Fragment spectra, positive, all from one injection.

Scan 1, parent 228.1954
strong (>30%): 55.0544 [C4H7+] 67.0542 [C5H7+] 81.0698 [C6H9+] 83.0853 [C6H11+] 95.0854 [C7H11+] 109.1010 [C8H13+] 119.9752 175.1479 [C13H19+] 193.1586 [C13H21O+]
medium (5-30%): 57.0700 [C4H9+] 69.0697 [C5H9+] 79.0542 [C6H7+] 85.0647 [C5H9O+] 93.0697 [C7H9+] 97.0648 [C6H9O+] 97.1010 [C7H13+] 107.0856 [C8H11+] 111.0801 [C7H11O+] 118.9673 119.0854 [C9H11+] 123.1166 [C9H15+] 133.1009 [C10H13+] 147.1165 [C11H15+] 151.1477 [C11H19+] 163.9648 211.1690 [C13H23O2+] 228.1959 [precursor]
weak (<5%): 60.9381 71.0490 [C4H7O+] 91.0640 116.9516 121.1010 [C9H13+] 134.9624 135.1164 [C10H15+] 149.1326 [C11H17+] 181.9749
-> Composition C13H26NO2+; not identified further. Retention 345 s.

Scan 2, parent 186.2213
strong (>30%): 186.2213 [precursor]
medium (5-30%): 57.0700 [C4H9+] 74.0963 [C4H12N+] 118.9671 119.9753 130.1589 [C8H20N+]
weak (<5%): 59.9405 71.0860 [C5H11+] 78.0342 100.9671 118.9834 138.0559
-> Composition C12H28N+; not identified further. Likely class: Organonitrogen compounds. Retention 345 s.

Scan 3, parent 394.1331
strong (>30%): 79.0541 [C6H7+] 81.0697 [C6H9+] 95.0853 [C7H11+] 100.0755 [C5H10NO+] 150.0548 [C8H8NO2+] 151.0385 [C8H7O3+] 178.0494 [C9H8NO3+] 179.0334 [C9H7O4+] 182.0436 [C8H8NO4+] 196.0601 [C9H10NO4+] 238.0712 316.1023 [C13H18NO8+] 348.2874 358.1131 [C15H20NO9+] 376.1223 [C15H22NO10+] 376.2871
medium (5-30%): 55.0544 [C4H7+] 67.0541 [C5H7+] 69.0698 [C5H9+] 70.0649 [C4H8N+] 82.0649 [C5H8N+] 83.0489 [C5H7O+] 93.0696 [C7H9+] 94.0648 [C6H8N+] 95.0489 [C6H7O+] 98.0600 [C5H8NO+] 101.0596 [C5H9O2+] 106.0650 [C7H8N+] 107.0488 [C7H7O+] 108.0442 [C6H6NO+] 114.0661 121.1008 [C9H13+] 134.0595 [C8H8NO+] 136.0394 [C7H6NO2+] 140.0705 [C7H10NO2+] 298.0920 [C13H16NO7+]
-> Likely formula C15H23NO11 ([M+H]+, ion C15H24NO11+). Retention 346 s.
Ranked candidates for C15H23NO11 [M+H]+: 16% CC(=O)NC1C(O)CC(O)(C(=O)O)OC1C(OC(C)=O)C(O)COC(C)=O | 7% CC(=O)NC1C(O)CC(O)(C(=O)O)OC1C(O)C(COC(C)=O)OC(C)=O | 6% CC(=O)NC(C(O)CC(=O)C(=O)O)C(O)C(OC(C)=O)C(O)COC(C)=O | 4% CC(=O)OCC(O)C(O)C1OC(O)(C(=O)O)C(C(C)=O)C(OC(C)=O)C1N | 67% something else

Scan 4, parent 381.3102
strong (>30%): 69.0699 [C5H9+] 72.0807 [C4H10N+] 363.2995 [C22H39N2O2+] 381.3107 [precursor]
medium (5-30%): 55.0544 [C4H7+] 57.0699 [C4H9+] 67.0543 [C5H7+] 70.0648 [C4H8N+] 79.0541 [C6H7+] 81.0696 [C6H9+] 83.0855 [C6H11+] 91.0543 [C7H7+] 93.0698 [C7H9+] 95.0855 [C7H11+] 105.0696 [C8H9+] 107.0853 [C8H11+] 113.0007 119.0856 [C9H11+] 120.9908 133.1015 [C10H13+] 135.0800 [C9H11O+] 145.1000 [C11H13+] 149.0954 [C10H13O+] 151.0753 [C9H11O2+] 163.0746 [C10H11O2+] 165.0908 [C10H13O2+] 292.2262 [C18H30NO2+] 306.7780 346.2723 [C22H36NO2+]
-> Best ion formula, uncertain: C22H41N2O3+. Retention 346 s.

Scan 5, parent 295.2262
strong (>30%): 55.0544 [C4H7+] 67.0542 [C5H7+] 71.0854 [C5H11+] 81.0697 [C6H9+] 277.2154 [C18H29O2+] 295.2260 [precursor]
medium (5-30%): 55.0179 [C3H3O+] 57.0700 [C4H9+] 69.0698 [C5H9+] 71.0489 [C4H7O+] 79.0540 [C6H7+] 83.0489 [C5H7O+] 83.0853 [C6H11+] 85.0644 [C5H9O+] 93.0698 [C7H9+] 95.0488 [C6H7O+] 95.0853 [C7H11+] 97.1009 [C7H13+] 99.0803 [C6H11O+] 105.0697 [C8H9+] 107.0853 [C8H11+] 109.1012 [C8H13+] 111.0802 [C7H11O+] 119.0857 [C9H11+] 121.1007 [C9H13+] 125.0959 [C8H13O+] 133.1010 [C10H13+] 135.1167 [C10H15+] 145.1009 [C11H13+] 151.1113 [C10H15O+] 161.1320 [C12H17+] 163.1118 [C11H15O+] 165.1269 [C11H17O+] 169.1217 [C10H17O2+] 189.1117 259.2050 [C18H27O+]
-> Composition C18H31O3+; not identified further. Retention 347 s.

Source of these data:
Organism or sample type: Mus musculus
Acquired on: Q Exactive
Extract: 70% methanol
Material: feces
Genotype: wild type
Dataset: BAAT knockout mouse metabolome
